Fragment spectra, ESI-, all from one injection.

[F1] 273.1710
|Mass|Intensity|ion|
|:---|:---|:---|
|97.0653|74|C6H9O- (loss of C8H16O4)|
|113.0603|65|C6H9O2- (loss of C8H16O3)|
|129.0552|134|C6H9O3- (loss of C8H16O2)|
|135.0447|88|C8H7O2- (loss of C6H18O3)|
|155.1073|220|C9H15O2- (loss of C5H10O3)|
|159.0448|156||
|175.1488|189|C13H19- (loss of CH6O5)|
|179.8401|100||
|187.0397|92||
|193.1594|416|C13H21O- (loss of CH4O4)|
|211.1699|79|C13H23O2- (loss of CH2O3)|
|237.1493|70|C14H21O3- (loss of 2 H2O)|
|255.1599|999|C14H23O4- (loss of H2O)|
|256.1633|105||
Which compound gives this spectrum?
Ion formula C14H25O5-; adduct and structure open. Estimated probability 0.91. CE 35.
Candidates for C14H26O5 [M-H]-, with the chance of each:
10% 2-hydroxytetradecanedioic acid, O=C(O)CCCCCCCCCCCC(O)C(=O)O
8% 5-hydroxytetradecanedioic acid, O=C(O)CCCCCCCCC(O)CCCC(=O)O
82% other

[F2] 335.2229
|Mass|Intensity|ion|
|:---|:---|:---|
|124.0070|117||
|247.1700|117|C16H23O2- (loss of C4H8O2)|
|255.0660|341||
|273.0222|92||
|275.2013|113|C18H27O2- (loss of C2H4O2)|
|291.0322|360||
|301.1806|999|C19H25O3- (loss of CH6O)|
|302.1839|189||
|305.2118|413|C19H29O3- (loss of CH2O)|
|317.0119|410||
|317.1406|94||
|317.2120|140|C20H29O3- (loss of H2O)|
|318.0140|84||
|319.1910|225|C19H27O4- (loss of CH4)|
What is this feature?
Ion formula C20H31O4-; adduct and structure open. Estimated probability 0.99. CE 35.

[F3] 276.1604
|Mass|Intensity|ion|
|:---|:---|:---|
|122.0370|60||
|135.0448|999|C8H7O2- (loss of C8H15NO)|
|136.0480|55||
|191.0710|494|C11H11O3- (loss of C5H11N)|
|192.0743|41||
|196.0433|49||
|197.0453|25||
|233.1179|37||
|233.1543|28||
|276.1601|27|C16H22NO3- precursor|
Annotation?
Ion formula C16H22NO3-; adduct and structure open. Estimated probability 0.99. CE 35.
Candidates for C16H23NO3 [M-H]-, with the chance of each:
11% O=C(CCCCc1ccc(O)c(O)c1)N1CCCCC1
89% other

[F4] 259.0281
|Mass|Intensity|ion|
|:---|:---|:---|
|79.9569|96||
|164.0474|51||
|179.0709|999|C10H11O3- (loss of SO3)|
|180.0742|87||
|195.0658|23||
|221.8420|28||
|229.0866|97||
|244.0044|98||
Annotation?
C10H11O6S-; most likely C10H12O6S as [M-H]-. No structure assigned. Estimated probability 0.96. CE 35.

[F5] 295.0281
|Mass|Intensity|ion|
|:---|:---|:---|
|171.0812|34||
|215.0709|999|C13H11O3- (loss of SO3)|
|216.0744|100||
|251.0382|137|C12H11O4S- (loss of CO2)|
What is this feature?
C13H11O6S-; most likely C13H12O6S as [M-H]-. No structure assigned. Estimated probability 0.97. CE 35.
Candidates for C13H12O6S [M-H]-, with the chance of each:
47% Desmethylnaproxen-6-O-sulfate, CC(C(=O)O)c1ccc2cc(OS(=O)(=O)O)ccc2c1
53% other

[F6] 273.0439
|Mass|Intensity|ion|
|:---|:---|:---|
|96.9596|115|HO4S- (loss of C11H12O2)|
|159.0445|32||
|187.0396|23||
|193.0503|63|C10H9O4- (loss of CH4O2S)|
|193.0865|999|C11H13O3- (loss of SO3)|
|194.0899|91||
|256.1339|45||
What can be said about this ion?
C11H13O6S-; most likely C11H14O6S as [M-H]-. No structure assigned. Estimated probability 0.96. CE 35.
Candidates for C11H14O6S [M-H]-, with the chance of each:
11% [4-(4-hydroxybut-1-enyl)-2-methoxyphenyl] hydrogen sulfate, COc1cc(C=CCCO)ccc1OS(=O)(=O)O
6% COc1cc(C=CC(C)O)ccc1OS(=O)(=O)O (in silico)
83% other

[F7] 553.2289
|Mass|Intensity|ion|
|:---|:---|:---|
|175.0238|91||
|313.1435|176|C19H21O4-|
|345.1698|855|C20H25O5-|
|346.1733|142||
|377.0690|122||
|377.1960|999|C21H29O6- (loss of C6H8O6)|
|378.1993|135||
|391.2844|510||
|392.2877|77||
|473.1436|118|C24H25O10- (loss of C3H12O2)|
|484.2237|58||
|485.2345|62||
|486.1189|162||
|535.2161|87||
Annotation?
Ion formula C27H37O12-; adduct and structure open. Estimated probability 0.90. CE 35.

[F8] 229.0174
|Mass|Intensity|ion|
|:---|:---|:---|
|79.9569|102||
|134.0369|37||
|149.0604|999|C9H9O2- (loss of SO3)|
|150.0636|68||
|167.1437|111||
|211.1336|55||
What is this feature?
C9H9O5S-; most likely C9H10O5S as [M-H]-. No structure assigned. Estimated probability 0.98. CE 35.
Candidates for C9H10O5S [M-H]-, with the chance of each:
14% [2-hydroxy-5-(prop-2-en-1-yl)phenyl]oxidanesulfonic acid, C=CCc1ccc(O)c(OS(=O)(=O)O)c1
7% 4-allylpyrocatechol sulfate, C=CCc1ccc(OS(=O)(=O)O)c(O)c1
79% other

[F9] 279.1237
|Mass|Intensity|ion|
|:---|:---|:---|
|107.0499|39||
|151.0396|999|C8H7O3- (loss of C7H12O2)|
|152.0429|61||
Identity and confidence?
C15H19O5-; most likely C15H20O5 as [M-H]-. No structure assigned. Estimated probability 0.96. CE 35.
Candidates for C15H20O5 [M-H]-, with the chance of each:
14% 3-(4-carboxy-4-methylpentoxy)-4-methylbenzoic acid, Cc1ccc(C(=O)O)cc1OCCCC(C)(C)C(=O)O
86% other

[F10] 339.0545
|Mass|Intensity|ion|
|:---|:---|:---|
|123.0447|29||
|201.9937|58||
|257.0818|25||
|259.0972|999|C15H15O4- (loss of SO3)|
|260.1006|141||
|275.0921|184|C15H15O5- (loss of O2S)|
|276.0955|25||
|324.0306|74||
Which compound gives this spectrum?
C15H15O7S-; most likely C15H16O7S as [M-H]-. No structure assigned. Estimated probability 0.98. CE 35.

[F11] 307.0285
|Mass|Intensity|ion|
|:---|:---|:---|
|187.0067|63|C7H7O4S- (loss of C7H4O2)|
|199.1700|34||
|227.0711|999|C14H11O3- (loss of SO3)|
|228.0746|115||
Identity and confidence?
C14H11O6S-; most likely C14H12O6S as [M-H]-. No structure assigned. Estimated probability 0.98. CE 35.
Candidates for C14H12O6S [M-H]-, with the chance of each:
25% Resveratrol 3-sulfate, O=S(=O)(O)Oc1cc(O)cc(C=Cc2ccc(O)cc2)c1
14% Resveratrol 4'-sulfate, O=S(=O)(O)Oc1ccc(C=Cc2cc(O)cc(O)c2)cc1
61% other

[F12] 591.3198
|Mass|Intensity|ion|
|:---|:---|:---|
|187.0068|57||
|245.1657|32||
|257.1658|657|C16H21N2O-|
|258.1694|70||
|289.1557|323|C16H21N2O3-|
|290.1590|33||
|415.0427|36||
|415.1196|74||
|422.2447|115|C25H32N3O3- (loss of C8H11NO3)|
|423.2484|35||
|454.2347|77|C25H32N3O5- (loss of C8H11NO)|
|466.2345|999|C26H32N3O5- (loss of C7H11NO)|
|467.2377|194||
|523.2086|29||
Best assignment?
C33H43N4O6-; most likely C33H44N4O6 as [M-H]-. No structure assigned. Estimated probability 0.92. CE 35.
Candidates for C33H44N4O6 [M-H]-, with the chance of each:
45% Urobilinogen, CCC1=C(C)C(Cc2[nH]c(Cc3[nH]c(CC4NC(=O)C(C)=C4CC)c(C)c3CCC(=O)O)c(CCC(=O)O)c2C)NC1=O
55% other

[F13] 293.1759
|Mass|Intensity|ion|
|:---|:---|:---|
|96.9598|158||
|135.0447|39||
|191.0721|42|C11H11O3- (loss of C6H14O)|
|213.0555|185||
|221.1544|377|C14H21O2- (loss of C3H4O2)|
|222.1579|47||
|235.1703|48|C15H23O2- (loss of C2H2O2)|
|236.0694|37||
|236.1051|999|C13H16O4-•|
|237.1085|111||
|242.9859|25||
|249.1493|28||
|249.1852|40||
|275.1649|24||
Which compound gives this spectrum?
Ion formula C17H25O4-; adduct and structure open. Estimated probability 0.90. CE 35.

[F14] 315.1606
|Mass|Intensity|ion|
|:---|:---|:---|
|219.8453|41||
|253.1597|92|C18H21O- (loss of CH2O3)|
|271.1702|999|C18H23O2- (loss of CO2)|
|272.1736|150||
|297.1495|216|C19H21O3- (loss of H2O)|
|297.2433|22||
|298.1530|34||
|315.1598|26|C19H23O4- precursor|
What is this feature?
C19H23O4-; most likely C19H24O4 as [M-H]-. No structure assigned. Estimated probability 0.97. CE 35.
Candidates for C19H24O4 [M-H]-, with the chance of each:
11% gibberellin A9, C=C1CC23CC1CCC2C12CCCC(C)(C(=O)O1)C2C3C(=O)O
89% other

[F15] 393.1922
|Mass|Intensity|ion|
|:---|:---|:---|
|195.0658|40|C10H11O4- (loss of C11H18O3)|
|196.0738|45||
|247.1337|28||
|265.1442|999|C15H21O4- (loss of C6H8O3)|
|266.1475|113||
|275.1285|20||
|277.1078|28||
|295.1183|139|C15H19O6- (loss of C6H10O)|
|313.1079|38||
|375.1811|46|C21H27O6- (loss of H2O)|
Annotation?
C21H29O7-; most likely C21H30O7 as [M-H]-. No structure assigned. Estimated probability 0.97. CE 35.

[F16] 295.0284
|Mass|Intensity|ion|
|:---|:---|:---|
|164.9267|22||
|171.0812|31||
|215.0710|999|C13H11O3- (loss of SO3)|
|216.0745|108||
|251.0382|144|C12H11O4S- (loss of CO2)|
Identity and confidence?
C13H11O6S-; most likely C13H12O6S as [M-H]-. No structure assigned. Estimated probability 0.97. CE 35.
Candidates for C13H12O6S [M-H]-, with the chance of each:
47% Desmethylnaproxen-6-O-sulfate, CC(C(=O)O)c1ccc2cc(OS(=O)(=O)O)ccc2c1
53% other

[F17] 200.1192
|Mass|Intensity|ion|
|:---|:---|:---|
|81.0454|301|C4H5N2- (loss of C8H9N)|
|93.0454|94|C5H5N2- (loss of C7H9N)|
|118.0658|137|C8H8N- (loss of C4H6N2)|
|119.0611|380|C7H7N2- (loss of C5H7N)|
|133.0767|91|C8H9N2- (loss of C4H5N)|
|139.1123|83||
|147.0924|151|C9H11N2- (loss of C3H3N)|
|159.0924|369|C10H11N2- (loss of C2H3N)|
|172.0876|97|C10H10N3- (loss of C2H4)|
|172.8856|99||
|173.1080|495|C11H13N2- (loss of HCN)|
|184.0877|999|C11H10N3- (loss of CH4)|
|185.0957|925|C11H11N3-•|
|200.1190|207|C12H14N3- precursor|
Annotation?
C12H14N3-; most likely C12H15N3 as [M-H]-. No structure assigned. Estimated probability 0.96. CE 35.

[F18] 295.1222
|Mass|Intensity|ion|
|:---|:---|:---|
|96.9596|363|HO4S- (loss of C12H22O2)|
|215.0712|47||
|215.1649|999|C12H23O3- (loss of SO3)|
|216.1683|97||
Which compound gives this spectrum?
C12H23O6S-; most likely C12H24O6S as [M-H]-. No structure assigned. Estimated probability 0.98. CE 35.

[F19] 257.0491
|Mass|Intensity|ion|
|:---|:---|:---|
|79.9569|178||
|148.0525|31||
|149.0604|242|C9H9O2- (loss of C2H4O3S)|
|150.0638|22||
|177.0917|999|C11H13O2- (loss of SO3)|
|178.0950|105||
|219.8452|24||
|221.8421|60||
|224.0616|83||
|228.0096|152|C9H8O5S-•|
|231.1001|33||
Which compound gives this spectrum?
C11H13O5S-; most likely C11H14O5S as [M-H]-. No structure assigned. Estimated probability 1.00. CE 35.
Candidates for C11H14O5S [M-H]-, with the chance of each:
10% C=CCc1ccc(OS(=O)(=O)O)c(OCC)c1 (in silico)
90% other

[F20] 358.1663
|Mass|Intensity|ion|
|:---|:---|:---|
|194.0817|33||
|284.0924|60|C16H14NO4- (loss of C4H10O)|
|293.1543|26||
|300.0830|92||
|301.0958|119|C16H15NO5-•|
|323.1519|24||
|340.1549|999|C20H22NO4- (loss of H2O)|
|341.1592|154||
|358.1655|77|C20H24NO5- precursor|
Identity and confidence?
C20H24NO5-; most likely C20H25NO5 as [M-H]-. No structure assigned. Estimated probability 0.99. CE 35.

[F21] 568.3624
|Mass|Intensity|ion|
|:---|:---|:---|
|508.3399|999|C25H51NO7P- (loss of C2H4O2)|
|509.3431|194||
What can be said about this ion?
Ion formula C27H55NO9P-; adduct and structure open. Estimated probability 0.97. CE 35.

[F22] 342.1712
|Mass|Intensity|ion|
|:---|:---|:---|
|238.0996|40||
|268.0976|79|C16H14NO3- (loss of C4H10O)|
|279.1387|41|C19H19O2- (loss of CH5NO2)|
|282.1132|26||
|293.1544|53||
|294.1622|47||
|307.1575|65||
|310.1445|112|C19H20NO3- (loss of CH4O)|
|312.1728|24||
|324.1602|999|C20H22NO3- (loss of H2O)|
|326.1394|48|C19H20NO4- (loss of CH4)|
|327.1472|105|C19H21NO4-•|
|342.1708|605|C20H24NO4- precursor|
Which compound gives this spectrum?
C20H24NO4-; most likely C20H25NO4 as [M-H]-. No structure assigned. Estimated probability 0.99. CE 35.

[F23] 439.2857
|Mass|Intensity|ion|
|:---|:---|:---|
|207.1384|318|C13H19O2-|
|273.1492|213|C17H21O3- (loss of C11H18O)|
|282.1620|141|C19H22O2-•|
|296.1777|70|C20H24O2-•|
|323.2011|219|C22H27O2- (loss of C6H12O2)|
|337.2168|190|C23H29O2- (loss of C5H10O2)|
|338.2244|441|C23H30O2-•|
|339.1962|86|C22H27O3- (loss of C6H12O)|
|339.2283|79||
|370.9946|57||
|371.1706|66||
|395.2951|42|C27H39O2- (loss of CO2)|
|409.2390|42|C26H33O4- (loss of C2H6)|
|439.2850|999|C28H39O4- precursor|
What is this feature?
C28H39O4-; most likely C28H40O4 as [M-H]-. No structure assigned. Estimated probability 0.95. CE 35.

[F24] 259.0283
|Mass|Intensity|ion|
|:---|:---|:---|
|79.9570|28||
|80.9649|23||
|116.9282|35||
|139.0066|26||
|159.0447|46|C10H7O2- (loss of H4O4S)|
|161.0604|38||
|178.0506|54||
|179.0348|68|C9H7O4- (loss of CH4O2S)|
|179.0709|999|C10H11O3- (loss of SO3)|
|180.0741|83||
|187.0396|35||
|190.9282|24||
|190.9484|33||
What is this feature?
C10H11O6S-; most likely C10H12O6S as [M-H]-. No structure assigned. Estimated probability 0.93. CE 35.
Candidates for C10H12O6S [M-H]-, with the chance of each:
5% propyl 4-hydroxybenzoate sulfate, CCCOC(=O)c1ccc(OS(=O)(=O)O)cc1
4% O=C(O)CCCc1ccc(OS(=O)(=O)O)cc1 (in silico)
3% COC(=O)CCc1ccc(OS(=O)(=O)O)cc1 (in silico)
88% other

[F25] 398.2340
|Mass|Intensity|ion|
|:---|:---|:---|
|294.1621|80||
|324.1601|999|C20H22NO3- (loss of C4H10O)|
|330.8986|57||
|335.2013|80|C23H27O2- (loss of CH5NO2)|
|338.1758|258|C21H24NO3- (loss of C3H8O)|
|341.1626|64||
|342.1706|138|C20H24NO4- (loss of C4H8)|
|349.2170|118||
|350.2245|143||
|363.2199|139|C24H29NO2-•|
|365.1859|87||
|380.2227|819|C24H30NO3- (loss of H2O)|
|381.2264|62||
|398.2333|664|C24H32NO4- precursor|
Annotation?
C24H32NO4-; most likely C24H33NO4 as [M-H]-. No structure assigned. Estimated probability 0.99. CE 35.
